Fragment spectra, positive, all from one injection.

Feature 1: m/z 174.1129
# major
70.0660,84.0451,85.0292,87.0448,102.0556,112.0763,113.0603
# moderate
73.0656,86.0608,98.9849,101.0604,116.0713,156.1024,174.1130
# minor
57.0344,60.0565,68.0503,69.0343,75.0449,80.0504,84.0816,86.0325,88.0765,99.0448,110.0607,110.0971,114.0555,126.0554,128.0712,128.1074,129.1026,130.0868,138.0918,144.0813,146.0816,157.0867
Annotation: Ion C8H16NO3+, likely [M+H]+ of C8H15NO3; structure open. Confidence 0.72. Retention time: 1.9 min.

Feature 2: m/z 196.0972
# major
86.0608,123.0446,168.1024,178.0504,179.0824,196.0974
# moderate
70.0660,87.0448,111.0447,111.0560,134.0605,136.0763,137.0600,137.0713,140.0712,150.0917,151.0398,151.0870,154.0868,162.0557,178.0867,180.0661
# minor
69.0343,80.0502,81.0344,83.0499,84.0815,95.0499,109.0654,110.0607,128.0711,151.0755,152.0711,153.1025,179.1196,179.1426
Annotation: The ion is C10H14NO3+. Confidence 0.99. Retention time: 1.8 min.

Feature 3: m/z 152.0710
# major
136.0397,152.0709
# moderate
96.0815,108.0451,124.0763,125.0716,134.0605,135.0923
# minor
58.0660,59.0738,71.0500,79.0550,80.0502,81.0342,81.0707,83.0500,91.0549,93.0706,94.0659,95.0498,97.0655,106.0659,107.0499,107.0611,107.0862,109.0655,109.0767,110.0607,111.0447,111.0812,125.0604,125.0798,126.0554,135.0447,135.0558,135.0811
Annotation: The ion is C8H10NO2+. Confidence 0.99. Retention time: 1.9 min.

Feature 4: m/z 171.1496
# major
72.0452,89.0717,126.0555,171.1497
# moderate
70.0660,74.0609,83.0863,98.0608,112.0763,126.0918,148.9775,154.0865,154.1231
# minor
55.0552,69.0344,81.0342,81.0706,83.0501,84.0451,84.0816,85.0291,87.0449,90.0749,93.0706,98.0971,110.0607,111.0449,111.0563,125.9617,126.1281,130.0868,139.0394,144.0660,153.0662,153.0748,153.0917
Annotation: Ion C9H19N2O+, likely [M+H]+ of C9H18N2O; structure open. Confidence 0.91. Retention time: 1.8 min.
Structure candidates for C9H18N2O [M+H]+, most likely first: 3-Cyclohexyl-1,1-dimethylurea, CN(C)C(=O)NC1CCCCC1 (0.19); not listed (0.81)

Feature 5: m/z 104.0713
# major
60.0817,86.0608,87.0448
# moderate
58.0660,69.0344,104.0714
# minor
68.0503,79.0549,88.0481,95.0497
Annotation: Ion C4H10NO2+, likely [M+H]+ of C4H9NO2; structure open. Confidence 0.93. Retention time: 1.9 min.
Structure candidates for C4H9NO2 [M+H]+, most likely first: gamma-Aminobutyric acid, NCCCC(=O)O (0.36); not listed (0.64)

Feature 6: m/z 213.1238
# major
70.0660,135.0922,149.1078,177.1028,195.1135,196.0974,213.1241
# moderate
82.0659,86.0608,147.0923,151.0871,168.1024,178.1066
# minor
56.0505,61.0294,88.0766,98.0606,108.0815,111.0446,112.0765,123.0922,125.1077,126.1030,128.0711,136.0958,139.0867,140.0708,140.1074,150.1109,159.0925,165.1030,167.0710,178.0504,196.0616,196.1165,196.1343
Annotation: The ion is C10H17N2O3+. Confidence 0.99. Retention time: 1.8 min.

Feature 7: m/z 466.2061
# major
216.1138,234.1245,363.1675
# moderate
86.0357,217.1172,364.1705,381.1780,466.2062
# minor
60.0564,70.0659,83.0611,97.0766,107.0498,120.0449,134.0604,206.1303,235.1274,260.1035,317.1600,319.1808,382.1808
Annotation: No confident match or formula. Retention time: 1.9 min.

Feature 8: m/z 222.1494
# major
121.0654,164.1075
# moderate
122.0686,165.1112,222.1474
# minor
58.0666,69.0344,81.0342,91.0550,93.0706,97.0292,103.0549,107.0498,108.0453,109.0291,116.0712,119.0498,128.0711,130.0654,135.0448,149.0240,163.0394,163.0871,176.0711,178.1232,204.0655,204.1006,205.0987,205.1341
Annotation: The ion is C13H20NO2+. Class: Phenols. Confidence 1.00. Retention time: 1.9 min.

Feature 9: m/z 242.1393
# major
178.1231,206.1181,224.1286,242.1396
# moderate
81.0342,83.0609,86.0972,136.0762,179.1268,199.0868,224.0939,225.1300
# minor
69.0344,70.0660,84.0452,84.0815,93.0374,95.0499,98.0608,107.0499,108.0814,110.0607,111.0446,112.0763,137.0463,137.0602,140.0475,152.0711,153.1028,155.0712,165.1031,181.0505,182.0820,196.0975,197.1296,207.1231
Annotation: The ion is C12H20NO4+. Confidence 0.99. Retention time: 1.8 min.

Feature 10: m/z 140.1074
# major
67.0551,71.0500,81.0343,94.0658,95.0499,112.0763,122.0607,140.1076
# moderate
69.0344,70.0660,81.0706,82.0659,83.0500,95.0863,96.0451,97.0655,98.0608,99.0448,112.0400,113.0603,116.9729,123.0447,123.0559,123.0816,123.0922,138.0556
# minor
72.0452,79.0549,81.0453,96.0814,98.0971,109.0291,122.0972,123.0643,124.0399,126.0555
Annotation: The ion is C8H14NO+. Confidence 0.99. Retention time: 1.8 min.

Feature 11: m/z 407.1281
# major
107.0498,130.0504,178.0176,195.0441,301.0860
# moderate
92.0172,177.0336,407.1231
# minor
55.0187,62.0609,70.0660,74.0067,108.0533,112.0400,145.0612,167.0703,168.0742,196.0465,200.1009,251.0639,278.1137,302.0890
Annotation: Ion C19H23N2O6S+, likely [M+H]+ of C19H22N2O6S; structure open. Class: Carboxylic acids and derivatives. Confidence 0.94. Retention time: 1.8 min.

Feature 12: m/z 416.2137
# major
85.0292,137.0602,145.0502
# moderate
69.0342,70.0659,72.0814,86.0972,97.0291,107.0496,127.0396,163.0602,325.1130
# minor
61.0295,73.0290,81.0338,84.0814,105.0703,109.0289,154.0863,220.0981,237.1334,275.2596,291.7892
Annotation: The ion is C16H34NO11+. Confidence 1.00. Retention time: 1.9 min.

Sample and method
Species: Cyrtopodium glutiniferum
MS platform: Q Exactive Plus
Preparation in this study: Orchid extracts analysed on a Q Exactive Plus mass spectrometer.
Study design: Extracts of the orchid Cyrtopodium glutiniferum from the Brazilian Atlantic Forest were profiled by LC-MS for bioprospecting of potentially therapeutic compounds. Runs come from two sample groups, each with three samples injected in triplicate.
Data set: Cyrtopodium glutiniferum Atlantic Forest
